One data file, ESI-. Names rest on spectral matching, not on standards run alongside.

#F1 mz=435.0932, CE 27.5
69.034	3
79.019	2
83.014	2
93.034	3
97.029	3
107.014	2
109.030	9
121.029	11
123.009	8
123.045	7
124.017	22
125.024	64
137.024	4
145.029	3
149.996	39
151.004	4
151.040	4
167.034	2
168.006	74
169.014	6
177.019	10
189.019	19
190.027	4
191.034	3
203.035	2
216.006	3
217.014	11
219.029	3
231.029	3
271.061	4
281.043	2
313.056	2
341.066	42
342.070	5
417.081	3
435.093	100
Likely formula C20H20O11 ([M-H]-, ion C20H19O11-). (p = 0.99).
Peaks: 69.034 C4H5O-; 93.034 C6H5O-; 97.029 C5H5O2-; 109.030 C6H5O2-; 121.029 C7H5O2-; 123.045 C7H7O2-; 124.017 C6H4O3-•; 125.024 C6H5O3-; 137.024 C7H5O3-; 145.029 C9H5O2-; 151.040 C8H7O3-; 168.006 C7H4O5-•; 169.014 C7H5O5-; 177.019 C9H5O4-; 271.061 C15H11O5-; 341.066 C18H13O7- (loss of C2H6O4); 435.093 precursor

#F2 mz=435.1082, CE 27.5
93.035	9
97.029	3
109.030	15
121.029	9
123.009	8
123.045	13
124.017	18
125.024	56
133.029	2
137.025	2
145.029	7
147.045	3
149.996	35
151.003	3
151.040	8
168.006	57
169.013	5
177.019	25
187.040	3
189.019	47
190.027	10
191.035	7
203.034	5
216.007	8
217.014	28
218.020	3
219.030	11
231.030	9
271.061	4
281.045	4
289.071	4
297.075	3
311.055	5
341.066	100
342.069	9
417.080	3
Likely formula C24H20O8 ([M-H]-, ion C24H19O8-). Class: Flavonoids. (p = 0.95).
Peaks: 93.035 C6H5O-; 109.030 C6H5O2-; 121.029 C7H5O2-; 123.045 C7H7O2-; 124.017 C6H4O3-•; 125.024 C6H5O3-; 145.029 C9H5O2-; 151.040 C8H7O3-; 168.006 C7H4O5-•; 177.019 C9H5O4-; 190.027 C10H6O4-•; 191.035 C10H7O4-; 219.030 C11H7O5-; 231.030 C12H7O5-; 341.066 C18H13O7- (loss of C6H6O)
Candidates for C24H20O8 [M-H]-, with the chance of each: O=C1CC(c2ccc(O)cc2)c2c(O)cc3c(c2O1)CC(O)C(c1ccc(O)c(O)c1)O3 (in silico) (0.09); O=C1CC(c2ccc(O)cc2)c2c(cc(O)c3c2OC(c2ccc(O)c(O)c2)C(O)C3)O1 (0.08); something else (0.83)

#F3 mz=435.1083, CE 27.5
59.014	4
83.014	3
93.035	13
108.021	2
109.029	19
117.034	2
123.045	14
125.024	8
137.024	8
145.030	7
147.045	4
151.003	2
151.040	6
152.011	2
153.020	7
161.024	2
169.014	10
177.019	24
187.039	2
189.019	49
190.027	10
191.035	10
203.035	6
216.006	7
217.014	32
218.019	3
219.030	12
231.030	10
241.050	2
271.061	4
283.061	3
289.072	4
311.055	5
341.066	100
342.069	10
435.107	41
Likely formula C24H20O8 ([M-H]-, ion C24H19O8-). (p = 0.99).
Peaks: 59.014 C2H3O2-; 93.035 C6H5O-; 109.029 C6H5O2-; 123.045 C7H7O2-; 125.024 C6H5O3-; 137.024 C7H5O3-; 145.030 C9H5O2-; 151.040 C8H7O3-; 153.020 C7H5O4-; 169.014 C7H5O5-; 177.019 C9H5O4-; 190.027 C10H6O4-•; 191.035 C10H7O4-; 203.035 C11H7O4-; 219.030 C11H7O5-; 231.030 C12H7O5-; 341.066 C18H13O7- (loss of C6H6O); 435.107 precursor
Candidates for C24H20O8 [M-H]-, with the chance of each: O=C1CC(c2ccc(O)cc2)c2c(O)cc3c(c2O1)CC(O)C(c1ccc(O)c(O)c1)O3 (in silico) (0.09); O=C1CC(c2ccc(O)cc2)c2c(cc(O)c3c2OC(c2ccc(O)c(O)c2)C(O)C3)O1 (0.08); something else (0.83)

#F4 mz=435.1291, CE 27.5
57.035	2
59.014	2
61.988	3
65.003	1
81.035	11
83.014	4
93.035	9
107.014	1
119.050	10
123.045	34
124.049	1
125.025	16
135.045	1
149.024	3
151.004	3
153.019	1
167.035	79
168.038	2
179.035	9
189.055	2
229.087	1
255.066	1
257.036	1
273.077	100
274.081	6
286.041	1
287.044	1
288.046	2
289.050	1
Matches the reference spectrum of Phloridzin. Formula C21H24O10, ion [M-H]-, structure Oc1cc(O)c(C(=O)CCc2ccc(O)cc2)c(OC2OC(CO)C(O)C(O)C2O)c1. Stereochemistry is not determined. (Phenylpropanoids and polyketides > Flavonoids). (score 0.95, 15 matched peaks).
Peaks: 65.003 C4HO-; 81.035 C5H5O-; 83.014 C4H3O2-; 93.035 C6H5O-; 119.050 C8H7O-; 123.045 C7H7O2-; 125.025 C6H5O3-; 135.045 C8H7O2-; 149.024 C8H5O3-; 167.035 C8H7O4-; 179.035 C9H7O4-; 189.055 C11H9O3-; 229.087 C14H13O3-; 255.066 C15H11O4-; 273.077 C15H13O5-

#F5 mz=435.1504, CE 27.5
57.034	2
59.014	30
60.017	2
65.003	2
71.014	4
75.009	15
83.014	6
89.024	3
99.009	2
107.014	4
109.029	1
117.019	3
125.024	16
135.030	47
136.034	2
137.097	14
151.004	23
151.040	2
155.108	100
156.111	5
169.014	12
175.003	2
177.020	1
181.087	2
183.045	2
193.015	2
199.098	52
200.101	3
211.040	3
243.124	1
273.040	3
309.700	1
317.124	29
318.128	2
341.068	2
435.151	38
The ion is C18H27O12-. (p = 0.95).
Peaks: 59.014 C2H3O2-; 71.014 C3H3O2-; 75.009 C2H3O3-; 83.014 C4H3O2-; 125.024 C6H5O3-; 135.030 C4H7O5-; 137.097 C9H13O-; 155.108 C9H15O2-; 169.014 C7H5O5-; 199.098 C10H15O4-; 317.124 C14H21O8-; 435.151 precursor

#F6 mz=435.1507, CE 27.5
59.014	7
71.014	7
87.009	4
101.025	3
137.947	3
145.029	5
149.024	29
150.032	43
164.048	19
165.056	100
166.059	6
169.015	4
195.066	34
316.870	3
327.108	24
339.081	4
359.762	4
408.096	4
The ion is C18H27O12-. Class: Organooxygen compounds. (p = 0.96).
Peaks: 59.014 C2H3O2-; 71.014 C3H3O2-; 87.009 C3H3O3-; 145.029 C9H5O2-; 149.024 C8H5O3-; 150.032 C8H6O3-•; 164.048 C9H8O3-•; 165.056 C9H9O3-; 327.108 C15H19O8-
Candidates for C16H24O10 [M+CH3COO]-, with the chance of each: COc1cc(C(O)C(O)CO)ccc1OC1OC(CO)C(O)C(O)C1O (0.18); Guaiacylglycerol 2-glucoside, COc1cc(C(O)C(CO)OC2OC(CO)C(O)C(O)C2O)ccc1O (0.08); something else (0.74)

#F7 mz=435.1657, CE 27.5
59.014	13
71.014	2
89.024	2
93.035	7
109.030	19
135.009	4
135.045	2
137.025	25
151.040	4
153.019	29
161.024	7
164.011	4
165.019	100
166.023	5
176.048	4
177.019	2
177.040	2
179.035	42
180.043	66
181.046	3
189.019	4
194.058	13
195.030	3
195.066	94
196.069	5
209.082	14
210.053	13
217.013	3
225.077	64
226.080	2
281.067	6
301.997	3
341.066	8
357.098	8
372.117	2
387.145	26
Likely formula C22H28O9 ([M-H]-, ion C22H27O9-). (p = 0.99).
Peaks: 59.014 C2H3O2-; 93.035 C6H5O-; 109.030 C6H5O2-; 137.025 C7H5O3-; 153.019 C7H5O4-; 161.024 C9H5O3-; 165.019 C8H5O4-; 179.035 C9H7O4-; 180.043 C9H8O4-•; 194.058 C10H10O4-•; 195.066 C10H11O4-; 209.082 C11H13O4-; 210.053 C10H10O5-•; 225.077 C11H13O5-; 281.067 C13H13O7-; 357.098 C19H17O7- (loss of C3H10O2); 387.145 C21H23O7- (loss of CH4O2)
Candidates for C22H28O9 [M-H]-, with the chance of each: COc1cc(C(O)C(CO)Oc2c(OC)cc(C=CCO)cc2OC)cc(OC)c1O (0.43); something else (0.57)

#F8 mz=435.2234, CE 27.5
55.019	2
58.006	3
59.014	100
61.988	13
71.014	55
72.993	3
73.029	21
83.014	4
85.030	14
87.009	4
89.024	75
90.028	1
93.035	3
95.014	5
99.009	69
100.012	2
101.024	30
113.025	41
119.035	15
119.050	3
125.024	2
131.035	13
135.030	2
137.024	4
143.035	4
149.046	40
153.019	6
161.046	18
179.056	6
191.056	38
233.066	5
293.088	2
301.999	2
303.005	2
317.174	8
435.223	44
The ion is C20H35O10-. (p = 0.99).
Peaks: 59.014 C2H3O2-; 71.014 C3H3O2-; 73.029 C3H5O2-; 83.014 C4H3O2-; 85.030 C4H5O2-; 87.009 C3H3O3-; 89.024 C3H5O3-; 95.014 C5H3O2-; 99.009 C4H3O3-; 101.024 C4H5O3-; 113.025 C5H5O3-; 119.035 C4H7O4-; 131.035 C5H7O4-; 137.024 C7H5O3-; 143.035 C6H7O4-; 149.046 C5H9O5-; 153.019 C7H5O4-; 161.046 C6H9O5-; 179.056 C6H11O6-; 191.056 C7H11O6-; 233.066 C9H13O7-; 435.223 precursor

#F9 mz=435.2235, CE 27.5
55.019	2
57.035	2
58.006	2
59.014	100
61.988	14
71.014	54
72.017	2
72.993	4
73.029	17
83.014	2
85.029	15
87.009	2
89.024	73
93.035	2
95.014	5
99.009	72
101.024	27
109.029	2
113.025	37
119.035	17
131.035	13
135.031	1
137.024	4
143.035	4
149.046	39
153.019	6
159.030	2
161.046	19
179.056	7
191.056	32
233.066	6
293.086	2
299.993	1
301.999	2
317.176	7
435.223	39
The ion is C20H35O10-. (p = 0.99).
Peaks: 59.014 C2H3O2-; 71.014 C3H3O2-; 72.993 C2HO3-; 73.029 C3H5O2-; 85.029 C4H5O2-; 89.024 C3H5O3-; 95.014 C5H3O2-; 99.009 C4H3O3-; 101.024 C4H5O3-; 113.025 C5H5O3-; 119.035 C4H7O4-; 131.035 C5H7O4-; 143.035 C6H7O4-; 149.046 C5H9O5-; 153.019 C7H5O4-; 161.046 C6H9O5-; 179.056 C6H11O6-; 191.056 C7H11O6-; 233.066 C9H13O7-; 317.176 C19H25O4-; 435.223 precursor

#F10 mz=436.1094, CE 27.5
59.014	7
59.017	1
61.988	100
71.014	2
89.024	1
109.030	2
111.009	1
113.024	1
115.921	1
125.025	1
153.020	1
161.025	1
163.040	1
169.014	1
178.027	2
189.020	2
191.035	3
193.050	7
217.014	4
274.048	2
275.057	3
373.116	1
Level 4: C16H22NO13-.
Peaks: 59.014 C2H3O2-; 193.050 C10H9O4-

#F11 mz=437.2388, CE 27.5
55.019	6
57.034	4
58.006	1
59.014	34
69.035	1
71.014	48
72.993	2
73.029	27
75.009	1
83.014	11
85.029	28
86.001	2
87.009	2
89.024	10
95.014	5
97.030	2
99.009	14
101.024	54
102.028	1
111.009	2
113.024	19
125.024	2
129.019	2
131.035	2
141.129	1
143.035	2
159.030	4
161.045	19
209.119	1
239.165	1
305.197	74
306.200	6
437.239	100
Likely formula C20H38O10 ([M-H]-, ion C20H37O10-). Class: Fatty Acyls. (p = 0.99).
Peaks: 55.019 C3H3O-; 57.034 C3H5O-; 59.014 C2H3O2-; 71.014 C3H3O2-; 73.029 C3H5O2-; 83.014 C4H3O2-; 85.029 C4H5O2-; 89.024 C3H5O3-; 95.014 C5H3O2-; 99.009 C4H3O3-; 101.024 C4H5O3-; 113.024 C5H5O3-; 159.030 C6H7O5-; 161.045 C6H9O5-; 305.197 C15H29O6-; 437.239 precursor

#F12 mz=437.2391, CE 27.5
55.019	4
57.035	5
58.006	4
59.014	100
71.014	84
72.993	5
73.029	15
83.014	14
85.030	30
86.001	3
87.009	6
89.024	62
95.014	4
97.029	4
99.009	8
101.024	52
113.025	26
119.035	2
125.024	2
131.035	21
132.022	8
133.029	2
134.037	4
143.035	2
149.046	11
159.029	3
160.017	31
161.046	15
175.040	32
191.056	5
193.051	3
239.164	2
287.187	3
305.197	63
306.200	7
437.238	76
The ion is C20H37O10-. Class: Fatty Acyls. (p = 1.00).
Peaks: 55.019 C3H3O-; 57.035 C3H5O-; 59.014 C2H3O2-; 71.014 C3H3O2-; 72.993 C2HO3-; 73.029 C3H5O2-; 83.014 C4H3O2-; 85.030 C4H5O2-; 87.009 C3H3O3-; 89.024 C3H5O3-; 99.009 C4H3O3-; 101.024 C4H5O3-; 113.025 C5H5O3-; 131.035 C5H7O4-; 149.046 C5H9O5-; 161.046 C6H9O5-; 175.040 C10H7O3-; 191.056 C7H11O6-; 305.197 C15H29O6-; 437.238 precursor

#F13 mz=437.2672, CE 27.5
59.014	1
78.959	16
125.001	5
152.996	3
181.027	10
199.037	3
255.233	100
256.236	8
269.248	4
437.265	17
Likely formula C21H43O7P ([M-H]-, ion C21H42O7P-). Class: Glycerophospholipids. (p = 0.99).
Peaks: 78.959 O3P-; 125.001 C2H6O4P-; 181.027 C5H10O5P-; 255.233 C16H31O2-; 437.265 precursor
Candidates for C21H43O7P [M-H]-, with the chance of each: CCCCCCCCCCCCCCCC(=O)OCC(O)COP(=O)(O)OCC (0.50); CCCCCCCCCCCCCCCC(=O)OCC(O)COP(=O)(OC)OC (0.10); CCCCCCCCCCCCCCCC(=O)OC(CO)COP(=O)(O)OCC (in silico) (0.04); something else (0.36)

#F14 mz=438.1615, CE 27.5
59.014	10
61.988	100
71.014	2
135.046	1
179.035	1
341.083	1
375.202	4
Level 4: C17H28NO12-.
Peaks: 59.014 C2H3O2-

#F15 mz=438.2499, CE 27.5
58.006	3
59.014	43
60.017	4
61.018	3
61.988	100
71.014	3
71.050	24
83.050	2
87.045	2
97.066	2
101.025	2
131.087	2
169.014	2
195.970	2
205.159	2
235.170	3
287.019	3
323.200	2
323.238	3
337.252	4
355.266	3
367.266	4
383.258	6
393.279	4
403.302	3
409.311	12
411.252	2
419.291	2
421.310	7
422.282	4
The ion is C23H36NO7-. (p = 0.94).
Peaks: 59.014 C2H3O2-; 71.050 C4H7O-

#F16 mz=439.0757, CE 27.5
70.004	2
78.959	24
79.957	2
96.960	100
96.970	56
Formula C16H26O8P2S ([M-H]-), rings plus double bonds: 5. No structure assigned.
Peaks: 78.959 O3P-; 96.960 HO4S-; 96.970 H2O4P-

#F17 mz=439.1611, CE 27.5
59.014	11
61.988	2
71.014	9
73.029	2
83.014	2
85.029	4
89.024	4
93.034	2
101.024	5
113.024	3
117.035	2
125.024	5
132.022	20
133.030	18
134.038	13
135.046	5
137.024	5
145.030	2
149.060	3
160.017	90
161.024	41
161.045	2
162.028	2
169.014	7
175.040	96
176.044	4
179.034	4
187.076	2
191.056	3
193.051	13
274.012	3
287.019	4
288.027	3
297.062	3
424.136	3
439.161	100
Likely formula C21H28O10 ([M-H]-, ion C21H27O10-). Class: Fatty Acyls. (p = 0.95).
Peaks: 59.014 C2H3O2-; 71.014 C3H3O2-; 89.024 C3H5O3-; 101.024 C4H5O3-; 125.024 C6H5O3-; 133.030 C8H5O2-; 134.038 C8H6O2-•; 135.046 C8H7O2-; 137.024 C7H5O3-; 161.024 C9H5O3-; 169.014 C7H5O5-; 175.040 C10H7O3-; 193.051 C10H9O4-; 439.161 precursor

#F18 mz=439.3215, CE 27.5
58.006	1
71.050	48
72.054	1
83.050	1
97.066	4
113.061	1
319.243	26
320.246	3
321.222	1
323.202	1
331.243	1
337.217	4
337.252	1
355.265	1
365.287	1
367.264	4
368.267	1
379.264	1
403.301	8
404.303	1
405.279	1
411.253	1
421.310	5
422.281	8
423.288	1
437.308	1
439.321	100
The ion is C29H43O3-. (p = 1.00).
Peaks: 71.050 C4H7O-; 97.066 C6H9O-; 319.243 C24H31-; 367.264 C25H35O2- (loss of C4H8O); 403.301 C29H39O- (loss of 2 H2O); 439.321 precursor

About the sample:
Source given for the study: Rosa multiflora
Mass spectrometer: Q Exactive
Data set: Reference metabolome of Rosa multiflora, several tissues, redundant spectra removed
